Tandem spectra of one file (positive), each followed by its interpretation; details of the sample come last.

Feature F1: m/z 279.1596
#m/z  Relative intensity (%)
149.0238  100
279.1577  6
Likely formula C16H22O4 ([M+H]+, ion C16H23O4+). Likely class: Benzene and substituted derivatives. Elutes at 11.7 min.
Annotated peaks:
- 279.1577 precursor
- 149.0238 C8H5O3+
Chance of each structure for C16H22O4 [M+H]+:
- Dibutyl phthalate, CCCCOC(=O)c1ccccc1C(=O)OCCCC 0.29
- Octyl hydrogen phthalate, CCCCCCCCOC(=O)c1ccccc1C(=O)O 0.06
- Diisobutyl phthalate, CC(C)COC(=O)c1ccccc1C(=O)OCC(C)C 0.05
- other 0.60

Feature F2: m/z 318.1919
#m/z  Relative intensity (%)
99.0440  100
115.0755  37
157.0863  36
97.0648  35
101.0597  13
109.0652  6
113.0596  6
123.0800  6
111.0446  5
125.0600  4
Likely formula C15H24O6 ([M+NH4]+, ion C15H28NO6+). Elutes at 3.6 min.
Annotated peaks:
- 157.0863 C8H13O3+
- 125.0600 C7H9O2+
- 123.0800 C8H11O+
- 115.0755 C6H11O2+
- 113.0596 C6H9O2+
- 111.0446 C6H7O2+
- 109.0652 C7H9O+
- 101.0597 C5H9O2+
- 99.0440 C5H7O2+
- 97.0648 C6H9O+

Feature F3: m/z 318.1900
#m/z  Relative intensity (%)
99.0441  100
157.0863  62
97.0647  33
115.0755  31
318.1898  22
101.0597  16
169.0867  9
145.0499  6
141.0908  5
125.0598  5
Likely formula C15H24O6 ([M+NH4]+, ion C15H28NO6+). Elutes at 9.8 min.
Annotated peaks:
- 318.1898 precursor
- 169.0867 C9H13O3+
- 157.0863 C8H13O3+
- 145.0499 C6H9O4+
- 141.0908 C8H13O2+
- 125.0598 C7H9O2+
- 115.0755 C6H11O2+
- 101.0597 C5H9O2+
- 99.0441 C5H7O2+
- 97.0647 C6H9O+

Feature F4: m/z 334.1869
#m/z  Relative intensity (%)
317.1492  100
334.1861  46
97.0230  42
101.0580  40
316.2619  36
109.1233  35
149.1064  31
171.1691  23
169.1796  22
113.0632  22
No confident match or formula. Elutes at 9.0 min.

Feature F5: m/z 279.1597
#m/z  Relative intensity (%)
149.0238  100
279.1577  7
Likely formula C16H22O4 ([M+H]+, ion C16H23O4+). Likely class: Benzene and substituted derivatives. Elutes at 12.9 min.
Annotated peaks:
- 279.1577 precursor
- 149.0238 C8H5O3+
Chance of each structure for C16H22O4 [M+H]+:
- Dibutyl phthalate, CCCCOC(=O)c1ccccc1C(=O)OCCCC 0.29
- Diisobutyl phthalate, CC(C)COC(=O)c1ccccc1C(=O)OCC(C)C 0.07
- Octyl hydrogen phthalate, CCCCCCCCOC(=O)c1ccccc1C(=O)O 0.06
- other 0.58

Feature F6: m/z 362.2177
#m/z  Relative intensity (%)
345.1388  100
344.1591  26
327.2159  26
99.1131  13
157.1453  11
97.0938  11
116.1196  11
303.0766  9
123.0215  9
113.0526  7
Not annotated. Elutes at 5.3 min.

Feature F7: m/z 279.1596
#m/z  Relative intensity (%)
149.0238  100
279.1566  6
Likely formula C16H22O4 ([M+H]+, ion C16H23O4+). Likely class: Benzene and substituted derivatives. Elutes at 16.4 min.
Annotated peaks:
- 279.1566 precursor
- 149.0238 C8H5O3+
Chance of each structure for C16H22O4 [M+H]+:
- Octyl hydrogen phthalate, CCCCCCCCOC(=O)c1ccccc1C(=O)O 0.15
- Diisobutyl phthalate, CC(C)COC(=O)c1ccccc1C(=O)OCC(C)C 0.06
- Dibutyl phthalate, CCCCOC(=O)c1ccccc1C(=O)OCCCC 0.06
- other 0.73

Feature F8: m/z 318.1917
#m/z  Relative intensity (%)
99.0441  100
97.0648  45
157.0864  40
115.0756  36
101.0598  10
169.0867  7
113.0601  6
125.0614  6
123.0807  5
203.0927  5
Likely formula C15H24O6 ([M+NH4]+, ion C15H28NO6+). Elutes at 3.2 min.
Annotated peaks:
- 203.0927 C9H15O5+
- 169.0867 C9H13O3+
- 157.0864 C8H13O3+
- 125.0614 C7H9O2+
- 123.0807 C8H11O+
- 115.0756 C6H11O2+
- 113.0601 C6H9O2+
- 101.0598 C5H9O2+
- 99.0441 C5H7O2+
- 97.0648 C6H9O+

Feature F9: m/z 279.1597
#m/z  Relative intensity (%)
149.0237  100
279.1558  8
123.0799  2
Likely formula C16H22O4 ([M+H]+, ion C16H23O4+). Likely class: Benzene and substituted derivatives. Elutes at 9.9 min.
Annotated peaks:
- 149.0237 C8H5O3+
Chance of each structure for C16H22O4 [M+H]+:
- Dibutyl phthalate, CCCCOC(=O)c1ccccc1C(=O)OCCCC 0.29
- Octyl hydrogen phthalate, CCCCCCCCOC(=O)c1ccccc1C(=O)O 0.07
- Diisobutyl phthalate, CC(C)COC(=O)c1ccccc1C(=O)OCC(C)C 0.06
- other 0.58

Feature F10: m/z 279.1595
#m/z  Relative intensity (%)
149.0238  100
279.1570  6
Likely formula C16H22O4 ([M+H]+, ion C16H23O4+). Likely class: Benzene and substituted derivatives. Elutes at 15.8 min.
Annotated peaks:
- 279.1570 precursor
- 149.0238 C8H5O3+
Chance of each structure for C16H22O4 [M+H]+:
- Dibutyl phthalate, CCCCOC(=O)c1ccccc1C(=O)OCCCC 0.15
- Octyl hydrogen phthalate, CCCCCCCCOC(=O)c1ccccc1C(=O)O 0.06
- Diisobutyl phthalate, CC(C)COC(=O)c1ccccc1C(=O)OCC(C)C 0.06
- other 0.73

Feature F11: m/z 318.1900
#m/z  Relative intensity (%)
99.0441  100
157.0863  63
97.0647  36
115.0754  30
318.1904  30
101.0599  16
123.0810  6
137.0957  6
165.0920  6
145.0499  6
Likely formula C15H24O6 ([M+NH4]+, ion C15H28NO6+). Elutes at 8.2 min.
Annotated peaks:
- 318.1904 precursor
- 165.0920 C10H13O2+
- 157.0863 C8H13O3+
- 145.0499 C6H9O4+
- 137.0957 C9H13O+
- 123.0810 C8H11O+
- 115.0754 C6H11O2+
- 101.0599 C5H9O2+
- 99.0441 C5H7O2+
- 97.0647 C6H9O+

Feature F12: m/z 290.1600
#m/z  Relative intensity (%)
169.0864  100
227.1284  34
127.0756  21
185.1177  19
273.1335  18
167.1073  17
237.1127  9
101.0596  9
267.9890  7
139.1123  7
Likely formula C13H20O6 ([M+NH4]+, ion C13H24NO6+). Elutes at 3.9 min.
Annotated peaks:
- 273.1335 C13H21O6+ (loss of NH3)
- 237.1127 C13H17O4+ (loss of 2 H2O + NH3)
- 227.1284 C12H19O4+ (loss of CH5NO2)
- 185.1177 C10H17O3+
- 169.0864 C9H13O3+
- 167.1073 C10H15O2+
- 139.1123 C9H15O+
- 127.0756 C7H11O2+
- 101.0596 C5H9O2+
Chance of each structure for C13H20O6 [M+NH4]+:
- 6,8-dioxotridecanedioic acid, O=C(O)CCCCC(=O)CC(=O)CCCCC(=O)O 0.05
- CCC1CC(=O)OC(C)CC(=O)OC(C)CC(=O)O1 0.03
- CC(C)(CC(=O)CC(=O)CC(C)(C)C(=O)O)C(=O)O (in silico) 0.03
- other 0.89

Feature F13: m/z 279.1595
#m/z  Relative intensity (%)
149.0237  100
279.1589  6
Likely formula C16H22O4 ([M+H]+, ion C16H23O4+). Elutes at 16.2 min.
Annotated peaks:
- 279.1589 precursor
- 149.0237 C8H5O3+
Chance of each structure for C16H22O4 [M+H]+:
- Dibutyl phthalate, CCCCOC(=O)c1ccccc1C(=O)OCCCC 0.26
- Octyl hydrogen phthalate, CCCCCCCCOC(=O)c1ccccc1C(=O)O 0.06
- Diisobutyl phthalate, CC(C)COC(=O)c1ccccc1C(=O)OCC(C)C 0.05
- other 0.63

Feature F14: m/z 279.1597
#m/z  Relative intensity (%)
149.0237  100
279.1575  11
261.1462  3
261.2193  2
Likely formula C16H22O4 ([M+H]+, ion C16H23O4+). Likely class: Benzene and substituted derivatives. Elutes at 5.0 min.
Annotated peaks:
- 279.1575 precursor
- 149.0237 C8H5O3+
Chance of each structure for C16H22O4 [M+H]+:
- Dibutyl phthalate, CCCCOC(=O)c1ccccc1C(=O)OCCCC 0.30
- MEHP, CCCCC(CC)COC(=O)c1ccccc1C(=O)O 0.12
- Octyl hydrogen phthalate, CCCCCCCCOC(=O)c1ccccc1C(=O)O 0.07
- Diisobutyl phthalate, CC(C)COC(=O)c1ccccc1C(=O)OCC(C)C 0.07
- other 0.44

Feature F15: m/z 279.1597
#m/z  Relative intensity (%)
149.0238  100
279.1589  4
Likely formula C16H22O4 ([M+H]+, ion C16H23O4+). Likely class: Benzene and substituted derivatives. Elutes at 14.3 min.
Annotated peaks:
- 279.1589 precursor
- 149.0238 C8H5O3+
Chance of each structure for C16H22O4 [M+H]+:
- Dibutyl phthalate, CCCCOC(=O)c1ccccc1C(=O)OCCCC 0.29
- Diisobutyl phthalate, CC(C)COC(=O)c1ccccc1C(=O)OCC(C)C 0.07
- Octyl hydrogen phthalate, CCCCCCCCOC(=O)c1ccccc1C(=O)O 0.05
- other 0.59

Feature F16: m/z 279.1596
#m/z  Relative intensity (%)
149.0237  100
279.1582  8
Likely formula C16H22O4 ([M+H]+, ion C16H23O4+). Likely class: Benzene and substituted derivatives. Elutes at 9.5 min.
Annotated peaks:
- 279.1582 precursor
- 149.0237 C8H5O3+
Chance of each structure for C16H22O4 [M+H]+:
- Dibutyl phthalate, CCCCOC(=O)c1ccccc1C(=O)OCCCC 0.29
- Octyl hydrogen phthalate, CCCCCCCCOC(=O)c1ccccc1C(=O)O 0.06
- Diisobutyl phthalate, CC(C)COC(=O)c1ccccc1C(=O)OCC(C)C 0.05
- other 0.60

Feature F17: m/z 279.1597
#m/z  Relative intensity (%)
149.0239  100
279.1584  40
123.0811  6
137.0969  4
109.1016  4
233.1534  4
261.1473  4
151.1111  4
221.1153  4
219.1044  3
Likely formula C16H22O4 ([M+H]+, ion C16H23O4+). Elutes at 3.5 min.
Annotated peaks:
- 279.1584 precursor
- 149.0239 C8H5O3+
- 123.0811 C8H11O+
Chance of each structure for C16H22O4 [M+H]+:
- Dibutyl phthalate, CCCCOC(=O)c1ccccc1C(=O)OCCCC 0.30
- MEHP, CCCCC(CC)COC(=O)c1ccccc1C(=O)O 0.17
- Diisobutyl phthalate, CC(C)COC(=O)c1ccccc1C(=O)OCC(C)C 0.13
- Octyl hydrogen phthalate, CCCCCCCCOC(=O)c1ccccc1C(=O)O 0.06
- other 0.34

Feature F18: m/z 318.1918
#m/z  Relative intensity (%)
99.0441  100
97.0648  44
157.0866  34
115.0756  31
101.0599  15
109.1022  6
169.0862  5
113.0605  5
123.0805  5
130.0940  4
Likely formula C15H24O6 ([M+NH4]+, ion C15H28NO6+). Elutes at 5.7 min.
Annotated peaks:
- 169.0862 C9H13O3+
- 157.0866 C8H13O3+
- 123.0805 C8H11O+
- 115.0756 C6H11O2+
- 113.0605 C6H9O2+
- 109.1022 C8H13+
- 101.0599 C5H9O2+
- 99.0441 C5H7O2+
- 97.0648 C6H9O+

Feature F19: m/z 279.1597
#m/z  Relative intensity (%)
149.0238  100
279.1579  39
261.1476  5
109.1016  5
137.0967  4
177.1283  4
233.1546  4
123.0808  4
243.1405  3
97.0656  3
Likely formula C16H22O4 ([M+H]+, ion C16H23O4+). Likely class: Benzene and substituted derivatives. Elutes at 3.3 min.
Annotated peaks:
- 279.1579 precursor
- 261.1476 C16H21O3+ (loss of H2O)
- 177.1283 C12H17O+
- 149.0238 C8H5O3+
- 137.0967 C9H13O+
- 109.1016 C8H13+
Chance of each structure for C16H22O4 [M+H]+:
- Dibutyl phthalate, CCCCOC(=O)c1ccccc1C(=O)OCCCC 0.30
- MEHP, CCCCC(CC)COC(=O)c1ccccc1C(=O)O 0.17
- Diisobutyl phthalate, CC(C)COC(=O)c1ccccc1C(=O)OCC(C)C 0.13
- Octyl hydrogen phthalate, CCCCCCCCOC(=O)c1ccccc1C(=O)O 0.06
- other 0.34

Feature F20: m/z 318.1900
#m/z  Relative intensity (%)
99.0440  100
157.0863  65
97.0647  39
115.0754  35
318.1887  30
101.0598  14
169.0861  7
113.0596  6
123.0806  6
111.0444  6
Likely formula C15H24O6 ([M+NH4]+, ion C15H28NO6+). Elutes at 3.4 min.
Annotated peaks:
- 318.1887 precursor
- 169.0861 C9H13O3+
- 157.0863 C8H13O3+
- 123.0806 C8H11O+
- 115.0754 C6H11O2+
- 113.0596 C6H9O2+
- 111.0444 C6H7O2+
- 101.0598 C5H9O2+
- 99.0440 C5H7O2+
- 97.0647 C6H9O+

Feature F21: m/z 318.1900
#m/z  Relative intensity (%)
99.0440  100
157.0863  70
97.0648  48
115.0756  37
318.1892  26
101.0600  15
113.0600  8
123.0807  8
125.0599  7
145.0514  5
Likely formula C15H24O6 ([M+NH4]+, ion C15H28NO6+). Elutes at 5.4 min.
Annotated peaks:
- 318.1892 precursor
- 157.0863 C8H13O3+
- 125.0599 C7H9O2+
- 123.0807 C8H11O+
- 115.0756 C6H11O2+
- 113.0600 C6H9O2+
- 101.0600 C5H9O2+
- 99.0440 C5H7O2+
- 97.0648 C6H9O+

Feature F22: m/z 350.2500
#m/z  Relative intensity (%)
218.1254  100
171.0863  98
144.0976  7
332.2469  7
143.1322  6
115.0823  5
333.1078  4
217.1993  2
Unknown. Elutes at 8.9 min.

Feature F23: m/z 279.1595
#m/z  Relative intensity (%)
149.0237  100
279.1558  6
Likely formula C16H22O4 ([M+H]+, ion C16H23O4+). Likely class: Benzene and substituted derivatives. Elutes at 16.8 min.
Annotated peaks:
- 149.0237 C8H5O3+
Chance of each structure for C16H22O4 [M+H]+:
- Dibutyl phthalate, CCCCOC(=O)c1ccccc1C(=O)OCCCC 0.29
- Diisobutyl phthalate, CC(C)COC(=O)c1ccccc1C(=O)OCC(C)C 0.07
- Octyl hydrogen phthalate, CCCCCCCCOC(=O)c1ccccc1C(=O)O 0.06
- other 0.58

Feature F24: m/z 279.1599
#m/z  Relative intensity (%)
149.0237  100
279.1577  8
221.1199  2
Likely formula C16H22O4 ([M+H]+, ion C16H23O4+). Elutes at 12.4 min.
Annotated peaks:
- 279.1577 precursor
- 149.0237 C8H5O3+
Chance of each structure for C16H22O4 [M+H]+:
- Dibutyl phthalate, CCCCOC(=O)c1ccccc1C(=O)OCCCC 0.30
- Diisobutyl phthalate, CC(C)COC(=O)c1ccccc1C(=O)OCC(C)C 0.07
- Octyl hydrogen phthalate, CCCCCCCCOC(=O)c1ccccc1C(=O)O 0.04
- other 0.59

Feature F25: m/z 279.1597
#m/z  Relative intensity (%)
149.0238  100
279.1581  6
Likely formula C16H22O4 ([M+H]+, ion C16H23O4+). Elutes at 13.1 min.
Annotated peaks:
- 279.1581 precursor
- 149.0238 C8H5O3+
Chance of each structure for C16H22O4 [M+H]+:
- Dibutyl phthalate, CCCCOC(=O)c1ccccc1C(=O)OCCCC 0.29
- Diisobutyl phthalate, CC(C)COC(=O)c1ccccc1C(=O)OCC(C)C 0.06
- Octyl hydrogen phthalate, CCCCCCCCOC(=O)c1ccccc1C(=O)O 0.06
- other 0.59

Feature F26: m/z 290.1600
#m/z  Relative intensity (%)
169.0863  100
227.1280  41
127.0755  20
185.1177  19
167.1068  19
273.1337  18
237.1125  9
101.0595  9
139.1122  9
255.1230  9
Likely formula C13H20O6 ([M+NH4]+, ion C13H24NO6+). Elutes at 5.2 min.
Annotated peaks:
- 273.1337 C13H21O6+ (loss of NH3)
- 255.1230 C13H19O5+ (loss of H2O + NH3)
- 237.1125 C13H17O4+ (loss of 2 H2O + NH3)
- 227.1280 C12H19O4+ (loss of CH5NO2)
- 185.1177 C10H17O3+
- 169.0863 C9H13O3+
- 167.1068 C10H15O2+
- 139.1122 C9H15O+
- 127.0755 C7H11O2+
- 101.0595 C5H9O2+
Chance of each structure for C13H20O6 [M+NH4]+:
- 6,8-dioxotridecanedioic acid, O=C(O)CCCCC(=O)CC(=O)CCCCC(=O)O 0.05
- CCC1CC(=O)OC(C)CC(=O)OC(C)CC(=O)O1 0.03
- CC(C)(CC(=O)CC(=O)CC(C)(C)C(=O)O)C(=O)O (in silico) 0.03
- other 0.89

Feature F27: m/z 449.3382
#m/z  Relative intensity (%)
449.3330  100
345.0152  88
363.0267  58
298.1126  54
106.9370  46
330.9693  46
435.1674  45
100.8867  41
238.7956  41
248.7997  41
No annotation. Elutes at 12.2 min.

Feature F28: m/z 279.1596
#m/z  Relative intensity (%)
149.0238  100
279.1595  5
Likely formula C16H22O4 ([M+H]+, ion C16H23O4+). Likely class: Benzene and substituted derivatives. Elutes at 11.2 min.
Annotated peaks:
- 279.1595 precursor
- 149.0238 C8H5O3+
Chance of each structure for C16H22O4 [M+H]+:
- Octyl hydrogen phthalate, CCCCCCCCOC(=O)c1ccccc1C(=O)O 0.15
- Diisobutyl phthalate, CC(C)COC(=O)c1ccccc1C(=O)OCC(C)C 0.06
- Dibutyl phthalate, CCCCOC(=O)c1ccccc1C(=O)OCCCC 0.06
- other 0.73

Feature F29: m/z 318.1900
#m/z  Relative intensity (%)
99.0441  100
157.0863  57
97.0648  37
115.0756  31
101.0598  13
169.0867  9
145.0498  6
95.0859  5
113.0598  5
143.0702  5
Likely formula C15H24O6 ([M+NH4]+, ion C15H28NO6+). Elutes at 3.0 min.
Annotated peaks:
- 169.0867 C9H13O3+
- 157.0863 C8H13O3+
- 145.0498 C6H9O4+
- 143.0702 C7H11O3+
- 115.0756 C6H11O2+
- 113.0598 C6H9O2+
- 101.0598 C5H9O2+
- 99.0441 C5H7O2+
- 97.0648 C6H9O+
- 95.0859 C7H11+

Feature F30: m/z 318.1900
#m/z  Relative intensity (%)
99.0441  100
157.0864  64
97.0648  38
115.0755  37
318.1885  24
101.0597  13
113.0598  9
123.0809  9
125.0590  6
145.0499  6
Likely formula C15H24O6 ([M+NH4]+, ion C15H28NO6+). Elutes at 4.4 min.
Annotated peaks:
- 318.1885 precursor
- 157.0864 C8H13O3+
- 145.0499 C6H9O4+
- 125.0590 C7H9O2+
- 123.0809 C8H11O+
- 115.0755 C6H11O2+
- 113.0598 C6H9O2+
- 101.0597 C5H9O2+
- 99.0441 C5H7O2+
- 97.0648 C6H9O+

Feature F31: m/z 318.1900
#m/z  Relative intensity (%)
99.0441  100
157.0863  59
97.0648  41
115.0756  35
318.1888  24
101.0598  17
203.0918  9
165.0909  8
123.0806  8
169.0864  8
Likely formula C15H24O6 ([M+NH4]+, ion C15H28NO6+). Elutes at 5.2 min.
Annotated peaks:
- 318.1888 precursor
- 203.0918 C9H15O5+
- 169.0864 C9H13O3+
- 165.0909 C10H13O2+
- 157.0863 C8H13O3+
- 123.0806 C8H11O+
- 115.0756 C6H11O2+
- 101.0598 C5H9O2+
- 99.0441 C5H7O2+
- 97.0648 C6H9O+

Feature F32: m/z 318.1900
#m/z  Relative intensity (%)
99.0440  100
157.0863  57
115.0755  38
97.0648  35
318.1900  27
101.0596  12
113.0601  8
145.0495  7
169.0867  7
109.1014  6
Likely formula C15H24O6 ([M+NH4]+, ion C15H28NO6+). Elutes at 3.8 min.
Annotated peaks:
- 318.1900 precursor
- 169.0867 C9H13O3+
- 157.0863 C8H13O3+
- 145.0495 C6H9O4+
- 115.0755 C6H11O2+
- 113.0601 C6H9O2+
- 109.1014 C8H13+
- 101.0596 C5H9O2+
- 99.0440 C5H7O2+
- 97.0648 C6H9O+

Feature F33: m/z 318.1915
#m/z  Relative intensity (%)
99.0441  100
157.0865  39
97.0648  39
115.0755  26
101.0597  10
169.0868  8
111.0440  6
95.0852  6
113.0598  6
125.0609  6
Likely formula C15H24O6 ([M+NH4]+, ion C15H28NO6+). Elutes at 4.2 min.
Annotated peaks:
- 169.0868 C9H13O3+
- 157.0865 C8H13O3+
- 125.0609 C7H9O2+
- 115.0755 C6H11O2+
- 113.0598 C6H9O2+
- 111.0440 C6H7O2+
- 101.0597 C5H9O2+
- 99.0441 C5H7O2+
- 97.0648 C6H9O+
- 95.0852 C7H11+

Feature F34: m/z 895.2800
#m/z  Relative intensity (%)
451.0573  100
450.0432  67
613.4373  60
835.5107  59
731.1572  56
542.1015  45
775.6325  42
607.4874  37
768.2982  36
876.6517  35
Unknown. Elutes at 15.7 min.

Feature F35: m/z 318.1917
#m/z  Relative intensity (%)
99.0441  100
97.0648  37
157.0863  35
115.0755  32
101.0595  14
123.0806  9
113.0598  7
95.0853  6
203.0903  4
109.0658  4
Likely formula C15H24O6 ([M+NH4]+, ion C15H28NO6+). Elutes at 4.6 min.
Annotated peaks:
- 157.0863 C8H13O3+
- 123.0806 C8H11O+
- 115.0755 C6H11O2+
- 113.0598 C6H9O2+
- 101.0595 C5H9O2+
- 99.0441 C5H7O2+
- 97.0648 C6H9O+
- 95.0853 C7H11+

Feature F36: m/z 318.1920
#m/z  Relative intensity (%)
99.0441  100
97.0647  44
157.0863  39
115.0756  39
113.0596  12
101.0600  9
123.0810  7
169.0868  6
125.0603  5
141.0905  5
Likely formula C15H24O6 ([M+NH4]+, ion C15H28NO6+). Elutes at 4.0 min.
Annotated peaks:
- 169.0868 C9H13O3+
- 157.0863 C8H13O3+
- 141.0905 C8H13O2+
- 125.0603 C7H9O2+
- 123.0810 C8H11O+
- 115.0756 C6H11O2+
- 113.0596 C6H9O2+
- 101.0600 C5H9O2+
- 99.0441 C5H7O2+
- 97.0647 C6H9O+

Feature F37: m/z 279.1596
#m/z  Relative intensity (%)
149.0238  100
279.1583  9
Likely formula C16H22O4 ([M+H]+, ion C16H23O4+). Likely class: Benzene and substituted derivatives. Elutes at 13.4 min.
Annotated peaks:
- 279.1583 precursor
- 149.0238 C8H5O3+
Chance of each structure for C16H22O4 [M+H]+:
- Dibutyl phthalate, CCCCOC(=O)c1ccccc1C(=O)OCCCC 0.29
- Diisobutyl phthalate, CC(C)COC(=O)c1ccccc1C(=O)OCC(C)C 0.07
- Octyl hydrogen phthalate, CCCCCCCCOC(=O)c1ccccc1C(=O)O 0.06
- other 0.58

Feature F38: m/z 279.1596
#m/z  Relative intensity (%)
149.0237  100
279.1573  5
Likely formula C16H22O4 ([M+H]+, ion C16H23O4+). Likely class: Benzene and substituted derivatives. Elutes at 12.2 min.
Annotated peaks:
- 279.1573 precursor
- 149.0237 C8H5O3+
Chance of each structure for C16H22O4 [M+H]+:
- Octyl hydrogen phthalate, CCCCCCCCOC(=O)c1ccccc1C(=O)O 0.15
- Diisobutyl phthalate, CC(C)COC(=O)c1ccccc1C(=O)OCC(C)C 0.06
- Dibutyl phthalate, CCCCOC(=O)c1ccccc1C(=O)OCCCC 0.06
- other 0.73

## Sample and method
MS platform: LTQ Velos ETD
Run type: blank
Method: lipidomics LC-MS/MS positive mode
Dataset: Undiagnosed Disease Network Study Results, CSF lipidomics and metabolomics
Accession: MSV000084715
